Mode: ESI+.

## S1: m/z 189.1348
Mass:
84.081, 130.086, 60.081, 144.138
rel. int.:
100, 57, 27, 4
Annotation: Composition C7H17N4O2+; not identified further. Likely class: Carboxylic acids and derivatives. Confidence 1.00. Retention time: 14.7 min. CE 40.
Peak formulas, by exact mass: m/z 130.086 C6H12NO2+ (CH5N3 lost) | m/z 84.081 C5H10N+ | m/z 60.081 C3H10N+

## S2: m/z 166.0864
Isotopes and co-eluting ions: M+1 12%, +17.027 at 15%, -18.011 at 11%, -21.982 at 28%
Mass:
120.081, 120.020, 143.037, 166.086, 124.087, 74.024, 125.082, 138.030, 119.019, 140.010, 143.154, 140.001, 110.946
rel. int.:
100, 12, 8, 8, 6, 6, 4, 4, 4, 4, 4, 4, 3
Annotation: Ion C9H12NO2+, likely [M+H]+ of C9H11NO2; structure open. Confidence 0.92. Retention time: 12.7 min. CE 40.
Peak formulas, by exact mass: m/z 166.086 precursor | m/z 120.081 C8H10N+ (CH2O2 lost) | m/z 120.020 C7H4O2+• | m/z 74.024 C2H4NO2+ (C7H8 lost)

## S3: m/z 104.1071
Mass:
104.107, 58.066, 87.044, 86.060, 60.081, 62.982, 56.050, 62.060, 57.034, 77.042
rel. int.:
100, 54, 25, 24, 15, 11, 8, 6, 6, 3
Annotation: Composition C5H14NO+; not identified further. Confidence 1.00. Retention time: 13.5 min. CE 40.
Peak formulas, by exact mass: m/z 104.107 precursor | m/z 62.060 C2H8NO+ (C3H6 lost) | m/z 60.081 C3H10N+ (C2H4O lost) | m/z 58.066 C3H8N+ (C2H6O lost) | m/z 57.034 C3H5O+ (C2H9N lost) | m/z 56.050 C3H6N+ (C2H8O lost)

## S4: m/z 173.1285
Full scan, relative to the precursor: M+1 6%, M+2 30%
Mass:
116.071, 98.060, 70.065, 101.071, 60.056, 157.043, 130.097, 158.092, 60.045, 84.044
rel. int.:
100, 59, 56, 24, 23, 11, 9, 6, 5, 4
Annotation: Composition C8H17N2O2+; not identified further. Confidence 0.97. Retention time: 18.7 min. CE 40.
Peak formulas, by exact mass: m/z 116.071 C5H10NO2+ (C3H7N lost) | m/z 101.071 C4H9N2O+ (C4H8O lost) | m/z 98.060 C5H8NO+ (C3H9NO lost) | m/z 70.065 C4H8N+ | m/z 60.045 C2H6NO+

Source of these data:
Source: Mus musculus
Acquired on: Thermo Q Exactive Plus Orbitrap
Preparation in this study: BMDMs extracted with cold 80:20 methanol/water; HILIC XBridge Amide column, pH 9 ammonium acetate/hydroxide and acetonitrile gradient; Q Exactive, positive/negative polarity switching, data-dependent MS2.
This injection: material: bone marrow-derived macrophages; treatment: untreated; genotype: wild type; chromatography: HILIC; XBridge Amide (100 x 4.6mm, 3.5um)
Project: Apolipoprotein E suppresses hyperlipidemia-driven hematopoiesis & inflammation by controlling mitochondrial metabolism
